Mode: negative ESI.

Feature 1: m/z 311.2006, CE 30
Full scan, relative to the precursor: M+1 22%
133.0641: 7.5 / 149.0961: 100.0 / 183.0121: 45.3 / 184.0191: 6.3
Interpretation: Likely formula C21H28O2 ([M-H]-, ion C21H27O2-). Class: Benzene and substituted derivatives. Estimated probability 0.99. Retention 616 s.
Candidates for C21H28O2 [M-H]-, with the chance of each: 4-tert-butyl-2-[(5-tert-butyl-2-hydroxyphenyl)methyl]phenol, CC(C)(C)c1ccc(O)c(Cc2cc(C(C)(C)C)ccc2O)c1 11% | Cc1ccc(C(C)C)c(O)c1Cc1c(C)ccc(C(C)C)c1O 9% | 2-tert-butyl-6-[(3-tert-butyl-2-hydroxyphenyl)methyl]phenol, CC(C)(C)c1cccc(Cc2cccc(C(C)(C)C)c2O)c1O 5% | 4-butan-2-yl-2-[(5-butan-2-yl-2-hydroxyphenyl)methyl]phenol, CCC(C)c1ccc(O)c(Cc2cc(C(C)CC)ccc2O)c1 4% | Cc1cc(Cc2cc(C)c(C(C)C)cc2O)c(O)cc1C(C)C 3% | none of these 68%
Assigned peaks: 149.0961: C10H13O-

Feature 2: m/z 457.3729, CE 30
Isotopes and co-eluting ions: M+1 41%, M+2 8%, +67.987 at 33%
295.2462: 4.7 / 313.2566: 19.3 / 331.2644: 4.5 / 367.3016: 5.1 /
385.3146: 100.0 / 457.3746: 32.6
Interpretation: Level 4: C27H54O3S | [M-H]-. Retention 618 s.
Assigned peaks: 295.2462: C19H35S- | 313.2566: C19H37OS- | 367.3016: C23H43OS- (C4H10O2 lost) | 385.3146: C23H45O2S- (C4H8O lost) | 457.3746: C27H53O3S- (precursor)

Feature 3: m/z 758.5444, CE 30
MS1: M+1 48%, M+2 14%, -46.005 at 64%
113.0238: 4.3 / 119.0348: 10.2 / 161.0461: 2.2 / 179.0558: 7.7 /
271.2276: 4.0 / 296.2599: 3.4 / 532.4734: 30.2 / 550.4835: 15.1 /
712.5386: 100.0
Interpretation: Composition C41H76NO11-; not identified further. Class: Sphingolipids. Estimated probability 1.00. Retention 639 s.
Assigned peaks: 113.0238: C5H5O3- | 119.0348: C4H7O4- | 179.0558: C6H11O6- | 271.2276: C16H31O3- | 532.4734: C34H62NO3- | 550.4835: C34H64NO4- | 712.5386: C40H74NO9- (CH2O2 lost)

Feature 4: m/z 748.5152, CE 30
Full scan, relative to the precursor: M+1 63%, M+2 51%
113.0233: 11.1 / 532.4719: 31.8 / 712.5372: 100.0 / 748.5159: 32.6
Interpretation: Likely formula C40H75NO9 ([M+Cl]-, ion C40H75ClNO9-). Estimated probability 0.96. Retention 639 s.
Assigned peaks: 113.0233: C5H5O3- | 532.4719: C34H62NO3- | 712.5372: C40H74NO9- (HCl lost) | 748.5159: C40H75ClNO9- (precursor)

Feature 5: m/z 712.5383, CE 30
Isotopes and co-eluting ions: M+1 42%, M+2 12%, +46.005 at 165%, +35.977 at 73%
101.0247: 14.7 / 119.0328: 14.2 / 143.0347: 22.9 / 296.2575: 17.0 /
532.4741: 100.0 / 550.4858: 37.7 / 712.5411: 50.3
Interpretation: Tentative: HexCer 34:2;O3 (C40H75NO9, [M-H]-). Sum composition; the individual chains are not resolved. Class: hexosylceramide. Co-elutes with scan 3, which gives this ion as a fragment: possibly formed in the source. Retention 640 s.
Assigned peaks: 101.0247: C4H5O3- | 143.0347: C6H7O4- | 296.2575: C18H34NO2- | 532.4741: C34H62NO3- | 712.5411: C40H74NO9- (precursor)

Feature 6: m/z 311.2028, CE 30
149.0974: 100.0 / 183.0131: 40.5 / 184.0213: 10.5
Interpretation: Likely formula C21H28O2 ([M-H]-, ion C21H27O2-). Estimated probability 1.00. Retention 668 s.
Candidates for C21H28O2 [M-H]-, with the chance of each: 4-tert-butyl-2-[(5-tert-butyl-2-hydroxyphenyl)methyl]phenol, CC(C)(C)c1ccc(O)c(Cc2cc(C(C)(C)C)ccc2O)c1 11% | Cc1ccc(C(C)C)c(O)c1Cc1c(C)ccc(C(C)C)c1O 9% | 2-tert-butyl-6-[(3-tert-butyl-2-hydroxyphenyl)methyl]phenol, CC(C)(C)c1cccc(Cc2cccc(C(C)(C)C)c2O)c1O 5% | 4-butan-2-yl-2-[(5-butan-2-yl-2-hydroxyphenyl)methyl]phenol, CCC(C)c1ccc(O)c(Cc2cc(C(C)CC)ccc2O)c1 4% | Cc1cc(Cc2cc(C)c(C(C)C)cc2O)c(O)cc1C(C)C 3% | none of these 68%
Assigned peaks: 149.0974: C10H13O-

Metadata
Species: Ipomoea batatas
Instrument: Shimadzu LCMS-9030
Method: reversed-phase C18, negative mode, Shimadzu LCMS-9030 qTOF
Material: leaves
Strain: Atacama
Extract: 80% methanol
Sample: sample source: leaves Biological Replication
Data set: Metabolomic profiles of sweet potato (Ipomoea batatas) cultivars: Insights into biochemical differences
